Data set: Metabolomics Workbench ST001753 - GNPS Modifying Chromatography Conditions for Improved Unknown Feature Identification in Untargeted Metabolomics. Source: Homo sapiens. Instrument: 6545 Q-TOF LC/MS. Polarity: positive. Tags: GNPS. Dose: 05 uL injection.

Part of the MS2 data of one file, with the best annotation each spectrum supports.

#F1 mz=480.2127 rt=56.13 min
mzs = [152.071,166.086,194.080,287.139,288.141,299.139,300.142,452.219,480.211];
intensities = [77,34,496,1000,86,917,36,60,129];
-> Likely formula C26H29N3O6 ([M+H]+, ion C26H30N3O6+). (p = 0.95).
Ranked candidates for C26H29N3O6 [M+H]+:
C=CC1=C(C)C(=Cc2[nH]c(Cc3[nH]c(C=O)c(C)c3CCC(=O)O)c(CCC(=O)O)c2C)NC1=O: 0.22
C=CC1=C(C)C(=O)NC1=Cc1[nH]c(Cc2[nH]c(C=O)c(C)c2CCC(=O)O)c(CCC(=O)O)c1C: 0.18
something else: 0.60
Fragment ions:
152.071 C8H10NO2+
194.080 C10H12NO3+
287.139 C16H19N2O3+
299.139 C17H19N2O3+
452.219 C25H30N3O5+ loss of CO
480.211 precursor

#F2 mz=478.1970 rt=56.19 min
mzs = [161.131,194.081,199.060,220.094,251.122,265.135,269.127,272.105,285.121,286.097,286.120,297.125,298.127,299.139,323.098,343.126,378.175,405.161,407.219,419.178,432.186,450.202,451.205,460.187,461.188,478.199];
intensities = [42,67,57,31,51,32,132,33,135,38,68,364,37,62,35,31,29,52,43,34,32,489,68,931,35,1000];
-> The ion is C26H28N3O6+. Likely class: Tetrapyrroles and derivatives. (p = 1.00).
Ranked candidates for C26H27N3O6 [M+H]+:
C=CC1=C(C)C(=O)N=C1C=c1[nH]c(=Cc2[nH]c(C=O)c(C)c2CCC(=O)O)c(CCC(=O)O)c1C (in silico): 0.06
C=CC1=C(C)C(C=c2[nH]c(=Cc3[nH]c(C=O)c(C)c3CCC(=O)O)c(CCC(=O)O)c2C)=NC1=O (in silico): 0.06
something else: 0.88
Fragment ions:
194.081 C10H12NO3+
199.060 C9H11O5+
269.127 C16H17N2O2+
285.121 C13H19NO6+•
286.097 C18H12N3O+
299.139 C17H19N2O3+
450.202 C25H28N3O5+ loss of CO
460.187 C26H26N3O5+ loss of H2O
478.199 precursor

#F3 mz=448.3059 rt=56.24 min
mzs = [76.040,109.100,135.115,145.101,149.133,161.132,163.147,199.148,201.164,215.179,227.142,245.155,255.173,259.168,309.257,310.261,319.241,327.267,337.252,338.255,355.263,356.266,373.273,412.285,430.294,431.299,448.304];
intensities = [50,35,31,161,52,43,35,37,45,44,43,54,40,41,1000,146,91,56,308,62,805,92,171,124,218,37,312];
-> The ion is C26H42NO5+. Likely class: Steroids and steroid derivatives. (p = 1.00).
Fragment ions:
76.040 C2H6NO2+
145.101 C11H13+
149.133 C11H17+
161.132 C12H17+
201.164 C15H21+
215.179 C16H23+
259.168 C17H23O2+
309.257 C23H33+
319.241 C24H31+
337.252 C24H33O+
355.263 C24H35O2+ loss of C2H7NO3
373.273 C24H37O3+ loss of C2H5NO2
412.285 C26H38NO3+ loss of 2 H2O
430.294 C26H40NO4+ loss of H2O
448.304 precursor

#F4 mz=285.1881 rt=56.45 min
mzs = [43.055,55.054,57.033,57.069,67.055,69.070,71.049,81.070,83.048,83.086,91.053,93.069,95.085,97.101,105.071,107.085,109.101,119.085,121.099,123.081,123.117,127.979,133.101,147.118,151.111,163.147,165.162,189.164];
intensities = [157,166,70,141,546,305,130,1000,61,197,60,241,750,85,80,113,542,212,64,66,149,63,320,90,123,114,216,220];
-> Tentative composition C16H29O2S+. This ion alone may not settle the call. (p = 0.73).
Fragment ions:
43.055 C3H7+
55.054 C4H7+
57.033 C3H5O+
57.069 C4H9+
67.055 C5H7+
69.070 C5H9+
71.049 C4H7O+
81.070 C6H9+
83.048 C5H7O+
83.086 C6H11+
93.069 C7H9+
95.085 C7H11+
97.101 C7H13+
107.085 C8H11+
109.101 C8H13+
119.085 C9H11+
123.081 C8H11O+
123.117 C9H15+
133.101 C10H13+
151.111 C10H15O+
189.164 C14H21+ loss of C2H8O2S

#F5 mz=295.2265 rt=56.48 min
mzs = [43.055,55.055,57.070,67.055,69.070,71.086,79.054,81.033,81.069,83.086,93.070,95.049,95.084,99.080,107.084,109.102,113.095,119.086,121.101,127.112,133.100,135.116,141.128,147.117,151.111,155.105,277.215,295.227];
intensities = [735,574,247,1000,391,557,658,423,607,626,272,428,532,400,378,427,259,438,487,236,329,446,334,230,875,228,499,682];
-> Likely formula C18H30O3 ([M+H]+, ion C18H31O3+). (p = 0.91).
Fragment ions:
43.055 C3H7+
57.070 C4H9+
67.055 C5H7+
69.070 C5H9+
71.086 C5H11+
79.054 C6H7+
81.033 C5H5O+
81.069 C6H9+
83.086 C6H11+
93.070 C7H9+
95.049 C6H7O+
99.080 C6H11O+
109.102 C8H13+
119.086 C9H11+
121.101 C9H13+
127.112 C8H15O+
135.116 C10H15+
141.128 C9H17O+
147.117 C11H15+
151.111 C10H15O+
277.215 C18H29O2+ loss of H2O
295.227 precursor
